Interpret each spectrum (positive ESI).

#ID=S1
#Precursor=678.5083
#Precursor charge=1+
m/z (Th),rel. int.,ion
50.079,11.1,
56.035,7.7,
93.073,7.1,
125.000,14.1,C2H6O4P+
160.189,8.6,
184.073,100.0,
184.100,16.4,
185.086,7.7,
186.074,8.2,
187.076,8.2,C12H11O2+
199.127,6.0,
211.083,6.1,
239.150,6.8,
239.242,7.6,
242.141,7.4,
257.080,7.7,
271.924,6.0,
299.259,6.4,C18H35O3+
311.254,6.1,
337.197,6.4,
341.117,8.7,
351.169,6.8,C19H28O4P+
367.310,7.4,
375.311,6.7,C21H43O5+
439.267,9.6,
453.276,9.8,
468.309,6.7,C22H47NO7P+
495.263,7.3,
514.270,6.7,
535.478,7.1,
586.532,6.7,
607.397,6.3,
662.571,7.1,
663.441,6.8,
675.554,7.9,
676.531,6.4,
$$$$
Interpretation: Lipid: PC 28:0 (C36H72NO8P, [M+H]+). Eluted at 9.6 min.

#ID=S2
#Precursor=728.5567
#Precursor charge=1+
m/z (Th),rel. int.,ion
83.049,8.5,C5H7O+
86.098,8.4,
95.088,8.2,
124.996,7.5,
133.098,9.7,
164.006,8.2,
165.993,7.5,
168.146,8.8,
184.072,100.0,
202.247,8.7,
203.181,8.7,
221.141,7.2,
252.877,7.6,
256.160,9.9,
257.868,8.8,
292.305,8.7,
307.300,13.4,C21H39O+
308.294,10.7,C20H38NO+
312.329,8.5,
336.132,10.7,
337.276,28.2,
338.278,9.4,
339.291,18.2,C21H39O3+
340.294,18.1,
364.268,7.5,
374.877,9.4,
388.782,7.3,
392.288,8.1,
393.303,7.3,
478.860,10.4,
508.377,7.3,C26H55NO6P+
561.516,8.8,
589.567,10.7,
591.576,12.1,
687.506,7.6,
726.504,7.5,
$$$$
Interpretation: Best ion formula, uncertain: C41H79NO7P+. Class: Glycerophospholipids. Eluted at 13.3 min.

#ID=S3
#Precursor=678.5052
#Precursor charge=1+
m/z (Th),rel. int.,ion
134.020,12.0,
137.065,10.3,
147.014,17.6,
147.034,15.1,
153.127,11.8,C10H17O+
156.958,12.3,
184.075,100.0,
185.074,33.9,
201.166,18.8,
216.933,15.6,
218.912,11.5,
233.027,15.6,
263.062,14.9,
266.851,13.0,
269.279,10.3,
277.010,10.6,
286.065,13.0,
288.940,10.3,
300.854,14.7,
305.085,12.0,
324.900,10.3,
391.237,13.2,
415.277,14.7,
419.371,13.5,C24H51O5+
431.883,11.5,
441.289,32.2,
443.038,12.7,
443.825,10.3,
448.970,12.3,
466.432,13.5,
495.290,11.1,
542.008,14.7,
551.154,10.6,
675.540,16.8,
676.466,12.7,
678.509,11.1,C36H73NO8P+ precursor
$$$$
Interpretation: PC 28:0, C36H72NO8P, [M+H]+; phosphatidylcholine by its class-specific fragments. Eluted at 10.3 min.

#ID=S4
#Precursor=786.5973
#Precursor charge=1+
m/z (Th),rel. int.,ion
95.086,3.7,
119.835,3.6,
124.996,4.0,
127.988,3.4,
146.981,4.5,
157.010,3.9,
160.801,4.6,
165.084,3.6,
169.165,4.0,
183.994,3.6,
184.073,100.0,
185.075,10.8,
185.112,4.0,
192.217,4.2,
207.998,3.7,
236.975,3.9,
265.248,4.8,
267.266,3.8,
336.806,4.0,
352.285,6.0,C21H38NO3+
446.327,3.5,
500.300,4.3,
509.874,3.5,
524.380,3.5,
564.373,3.8,
599.500,3.5,
603.517,7.5,
604.537,8.1,
605.545,20.4,
606.552,3.6,
642.440,3.9,
648.478,3.7,
649.525,4.1,
708.142,3.6,
741.466,3.8,
786.598,8.1,C44H85NO8P+ precursor
$$$$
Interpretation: The ion is C44H85NO8P+. Class: Glycerophospholipids. Eluted at 9.9 min.

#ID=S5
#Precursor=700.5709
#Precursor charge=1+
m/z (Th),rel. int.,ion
82.945,23.3,
97.070,11.7,
115.115,8.6,
124.942,11.7,
151.016,9.3,
163.002,17.3,
184.076,11.3,
217.122,8.5,C14H17O2+
219.872,11.3,
223.061,8.9,C11H11O5+
226.764,8.6,
226.953,8.9,
233.027,8.6,
252.266,19.5,
254.823,9.5,
264.124,9.2,C14H18NO4+
264.268,100.0,C18H34N+
265.272,16.3,
266.262,10.2,
282.278,18.5,C18H36NO+
300.068,11.3,
339.292,9.6,
352.894,10.3,
369.891,9.2,
427.310,8.8,
502.500,12.6,C34H64NO+ (C6H14O7 lost)
505.519,9.2,
520.506,24.8,C34H66NO2+ (C6H12O6 lost)
521.507,15.3,C38H65+ (C2H13NO8 lost)
534.933,10.2,
561.517,9.2,
641.503,8.3,C37H69O8+ (C3H9N lost)
643.516,9.8,C37H71O8+ (C3H7N lost)
682.564,14.0,C40H76NO7+ (H2O lost)
683.577,21.4,
684.563,17.7,
$$$$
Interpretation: Lipid: HexCer 18:1;O2/16:0 (C40H77NO8, [M+H]+). Double-bond positions are not determined. Eluted at 10.9 min.

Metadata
Sample origin: Homo sapiens
MS platform: maXis
Study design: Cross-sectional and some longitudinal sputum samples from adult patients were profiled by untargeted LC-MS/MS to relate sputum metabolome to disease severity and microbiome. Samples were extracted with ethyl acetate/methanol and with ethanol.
This injection: material: sputum; method: C18 reversed-phase, positive ESI, maXis qTOF
Data set: Cross Sectional CF Sputum Samples
Tags: cystic fibrosis, sputum
